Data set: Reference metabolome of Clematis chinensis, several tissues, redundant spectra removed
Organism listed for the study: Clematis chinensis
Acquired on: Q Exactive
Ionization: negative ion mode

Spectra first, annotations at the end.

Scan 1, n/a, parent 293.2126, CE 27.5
strong (>30%): 293.212 [C18H29O3- (precursor)]
medium (5-30%): 59.014 [C2H3O2-] 113.097 [C7H13O-] 185.119 [C10H17O3-] 220.147 [C14H20O2-•] 221.155 [C14H21O2- (C4H8O lost)] 236.105 275.202 [C18H27O2- (H2O lost)]
weak (<5%): 57.034 [C3H5O-] 61.988 71.014 [C3H3O2-] 86.060 89.025 [C3H5O3-] 97.066 [C6H9O-] 100.893 101.025 113.025 [C5H5O3-] 118.135 121.102 [C9H13-] 125.097 [C8H13O-] 131.035 141.129 [C9H17O-] 149.097 [C10H13O-] 156.140 157.143 167.062 171.102 [C9H15O3-] 177.092 [C11H13O2-] 192.116 193.160 197.119 [C11H17O3- (C7H12 lost)] 205.123 [C13H17O2- (C5H12O lost)] 218.095 222.158 237.109 251.131
Scan 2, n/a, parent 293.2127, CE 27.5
strong (>30%): 171.103 [C9H15O3-] 275.202 [C18H27O2- (H2O lost)] 293.212 [C18H29O3- (precursor)]
medium (5-30%): 59.014 [C2H3O2-] 71.014 [C3H3O2-] 89.024 [C3H5O3-] 113.025 [C5H5O3-] 121.102 [C9H13-] 193.123 [C12H17O2-] 193.160 [C13H21O-] 195.140 [C12H19O2- (C6H10O lost)] 220.147 [C14H20O2-•] 221.155 [C14H21O2- (C4H8O lost)] 223.134 [C13H19O3- (C5H10 lost)] 236.106
weak (<5%): 61.988 69.035 87.009 96.960 101.025 [C4H5O3-] 119.035 136.090 145.027 185.117 192.117 199.938 205.124 231.212 [C17H27- (CH2O3 lost)] 251.134 275.172 276.206
Scan 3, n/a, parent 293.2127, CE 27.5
strong (>30%): 235.171 [C15H23O2- (C3H6O lost)] 275.202 [C18H27O2- (H2O lost)] 293.213 [C18H29O3- (precursor)]
weak (<5%): 57.034 [C3H5O-] 59.014 [C2H3O2-] 66.919 69.035 71.014 [C3H3O2-] 71.050 [C4H7O-] 78.079 89.025 97.066 148.068 169.123 209.155 [C13H21O2- (C5H8O lost)] 220.148 221.155 [C14H21O2- (C4H8O lost)] 223.171 [C14H23O2- (C4H6O lost)] 231.212 [C17H27- (CH2O3 lost)] 236.106 236.172 269.829 276.204
Scan 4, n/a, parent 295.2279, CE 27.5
strong (>30%): 295.228 [C18H31O3- (precursor)]
medium (5-30%): 195.139 [C12H19O2-] 277.217 [C18H29O2- (H2O lost)]
weak (<5%): 57.035 59.014 [C2H3O2-] 70.905 113.097 [C7H13O-] 179.144 [C12H19O-] 181.124 183.139 [C11H19O2-] 196.143 278.221
Scan 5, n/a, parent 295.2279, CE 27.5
strong (>30%): 295.228 [C18H31O3- (precursor)]
weak (<5%): 59.014 [C2H3O2-] 83.050 [C5H7O-] 265.217 [C17H29O2- (CH2O lost)] 277.217 [C18H29O2- (H2O lost)] 293.212
Scan 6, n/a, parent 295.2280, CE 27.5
strong (>30%): 295.228 [C18H31O3- (precursor)]
weak (<5%): 265.218 [C17H29O2- (CH2O lost)] 277.218 [C18H29O2- (H2O lost)] 293.212
Scan 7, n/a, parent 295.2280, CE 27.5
strong (>30%): 295.228 [C18H31O3- (precursor)]
medium (5-30%): 195.139 [C12H19O2-] 277.217 [C18H29O2- (H2O lost)]
weak (<5%): 57.035 [C3H5O-] 59.014 [C2H3O2-] 69.103 113.097 [C7H13O-] 179.145 [C12H19O-] 181.124 [C11H17O2-] 196.142 249.222 277.187 278.220 290.119
Scan 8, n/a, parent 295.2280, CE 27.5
strong (>30%): 295.228 [C18H31O3- (precursor)]
medium (5-30%): 141.128 [C9H17O-] 249.223 [C17H29O- (CH2O2 lost)]
weak (<5%): 59.014 [C2H3O2-] 59.034 78.022 98.956 155.144 [C10H19O-] 226.801
Scan 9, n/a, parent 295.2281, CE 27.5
strong (>30%): 295.228 [C18H31O3- (precursor)]
medium (5-30%): 129.056 [C6H9O3-] 277.217 [C18H29O2- (H2O lost)]
weak (<5%): 57.035 71.034 83.050 [C5H7O-] 85.066 [C5H9O-] 99.082 [C6H11O-] 111.045 [C6H7O2-] 130.060 171.102 [C9H15O3-] 293.213
Scan 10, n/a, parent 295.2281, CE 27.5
strong (>30%): 295.228 [C18H31O3- (precursor)]
weak (<5%): 57.034 [C3H5O-] 59.014 [C2H3O2-] 113.097 [C7H13O-] 179.144 [C12H19O-] 181.124 [C11H17O2-] 277.218 [C18H29O2- (H2O lost)]
Scan 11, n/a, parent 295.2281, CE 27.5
strong (>30%): 277.217 [C18H29O2- (H2O lost)] 295.228 [C18H31O3- (precursor)]
medium (5-30%): 157.087 [C8H13O3-] 195.139 [C12H19O2-] 209.155 [C13H21O2- (C5H10O lost)]
weak (<5%): 59.014 [C2H3O2-] 183.139 [C11H19O2-] 196.143 225.150 233.227 278.221
Scan 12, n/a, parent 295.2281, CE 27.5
strong (>30%): 223.171 [C14H23O2- (C4H8O lost)] 277.217 [C18H29O2- (H2O lost)] 295.228 [C18H31O3- (precursor)]
medium (5-30%): 59.014 [C2H3O2-] 61.988 209.154 [C13H21O2- (C5H10O lost)]
weak (<5%): 58.904 71.043 89.025 [C3H5O3-] 105.116 175.180 213.915 224.174 259.717 284.814
Scan 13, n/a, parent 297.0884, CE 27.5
strong (>30%): 146.025 148.041 [C8H6NO2-] 209.061 [C14H9O2- (C2H4N2O2 lost)] 227.071 [C14H11O3- (C2H2N2O lost)] 236.072 [C15H10NO2- (CH3NO2 lost)] 252.067 [C15H10NO3- (CH3NO lost)]
medium (5-30%): 59.014 [C2H3O2-] 96.960 109.030 [C6H5O2-] 114.056 121.030 [C7H5O2-] 135.045 [C8H7O2-] 137.024 [C7H5O3-] 147.033 [C8H5NO2-•] 161.035 [C8H5N2O2-] 185.061 [C12H9O2-] 208.055 208.077 [C14H10NO- (C2H3NO3 lost)] 210.057 [C13H8NO2- (C3H5NO2 lost)] 218.061 [C15H8NO- (CH5NO3 lost)] 225.056 [C14H9O3- (C2H4N2O lost)] 234.056 [C15H8NO2- (CH5NO2 lost)] 252.093 253.071 254.082 [C15H12NO3- (HNCO lost)] 270.077 [C15H12NO4- (HCN lost)] 279.077 [C16H11N2O3- (H2O lost)] 297.088 [C16H13N2O4- (precursor)]
weak (<5%): 93.035 [C6H5O-] 118.030 [C7H4NO-] 160.041 [C9H6NO2-] 165.072 [C13H9-] 181.066 [C13H9O-] 184.076 [C12H10NO-] 194.062 [C13H8NO-] 221.048
Scan 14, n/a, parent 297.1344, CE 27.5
strong (>30%): 83.050 [C5H7O-] 153.056 [C8H9O3-] 297.135 [C15H21O6- (precursor)]
medium (5-30%): 59.014 [C2H3O2-] 71.014 [C3H3O2-] 89.025 [C3H5O3-] 101.025 [C4H5O3-] 105.020 [C3H5O4-] 109.066 [C7H9O-] 135.082 [C9H11O-] 147.082 [C10H11O-] 151.077 [C9H11O2-] 187.113 [C13H15O-] 205.124 [C13H17O2- (C2H4O4 lost)] 235.134 [C14H19O3- (CH2O3 lost)]
weak (<5%): 55.019 57.035 [C3H5O-] 84.054 85.030 [C4H5O2-] 111.046 [C6H7O2-] 113.025 [C5H5O3-] 119.035 [C4H7O4-] 133.066 135.046 135.066 163.113 169.103 171.082 [C12H11O-] 190.101
Scan 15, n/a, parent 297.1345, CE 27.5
strong (>30%): 83.050 [C5H7O-] 153.056 [C8H9O3-] 297.135 [C15H21O6- (precursor)]
medium (5-30%): 109.066 [C7H9O-] 111.045 [C6H7O2-] 135.082 [C9H11O-] 147.082 [C10H11O-] 187.113 [C13H15O-] 205.124 [C13H17O2- (C2H4O4 lost)] 235.134 [C14H19O3- (CH2O3 lost)]
weak (<5%): 57.035 81.035 84.054 151.077 [C9H11O2-] 169.102 [C13H13-] 171.082 235.111
Scan 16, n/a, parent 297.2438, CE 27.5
strong (>30%): 297.244 [C18H33O3- (precursor)]
weak (<5%): 61.988 127.113 [C8H15O-] 167.144 [C11H19O-] 183.012 183.139 [C11H19O2-] 253.253 [C17H33O- (CO2 lost)] 279.234 [C18H31O2- (H2O lost)]
Scan 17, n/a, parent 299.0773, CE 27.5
strong (>30%): 93.035 [C6H5O-] 137.025 [C7H5O3-] 167.035 [C8H7O4-]
medium (5-30%): 59.014 [C2H3O2-] 87.009 [C3H3O3-] 103.004 [C3H3O4-] 108.022 123.045 [C7H7O2-] 130.999 [C4H3O5-] 152.012 [C7H4O4-•]
weak (<5%): 71.014 78.959 91.019 138.028 299.079 [C13H15O8- (precursor)]
Scan 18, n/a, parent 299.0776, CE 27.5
strong (>30%): 137.025 [C7H5O3-]
medium (5-30%): 59.014 [C2H3O2-] 71.014 [C3H3O2-] 89.025 [C3H5O3-] 93.035 [C6H5O-] 101.024 [C4H5O3-] 179.035 [C9H7O4-] 239.056 [C11H11O6- (C2H4O2 lost)] 299.078 [C13H15O8- (precursor)]
weak (<5%): 85.030 113.025 [C5H5O3-] 119.035 136.017 138.028 138.056 151.040 217.003

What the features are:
1 (293.2126): The ion is C18H29O3-.
2 (293.2127): The ion is C18H29O3-. Likely class: Fatty Acyls.
3 (293.2127): The ion is C18H29O3-. Likely class: Fatty Acyls.
4 (295.2279): The ion is C18H31O3-. Likely class: Fatty Acyls.
5 (295.2279): The ion is C18H31O3-.
6 (295.2280): The ion is C18H31O3-.
7 (295.2280): The ion is C18H31O3-. Likely class: Fatty Acyls.
8 (295.2280): The ion is C18H31O3-.
9 (295.2281): The ion is C18H31O3-. Likely class: Fatty Acyls.
10 (295.2281): The ion is C18H31O3-.
11 (295.2281): The ion is C18H31O3-. Likely class: Fatty Acyls.
12 (295.2281): The ion is C18H31O3-. Likely class: Fatty Acyls.
13 (297.0884): Ion C16H13N2O4-, likely [M-H]- of C16H14N2O4; structure open.
14 (297.1344): Ion C15H21O6-, likely [M-H]- of C15H22O6; structure open.
15 (297.1345): Ion C15H21O6-, likely [M-H]- of C15H22O6; structure open.
16 (297.2438): The ion is C18H33O3-.
17 (299.0773): Ion C13H15O8-, likely [M-H]- of C13H16O8; structure open.
Possible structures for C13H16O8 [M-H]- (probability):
  Benzoic acid + 1O, O-Hex, O=C(O)c1ccc(OC2OC(CO)C(O)C(O)C2O)cc1 (0.15)
  other (0.85)
18 (299.0776): Ion C13H15O8-, likely [M-H]- of C13H16O8; structure open.
Possible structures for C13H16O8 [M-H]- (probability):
  O=C(OCC1OC(O)C(O)C(O)C1O)c1ccc(O)cc1 (0.23)
  other (0.77)
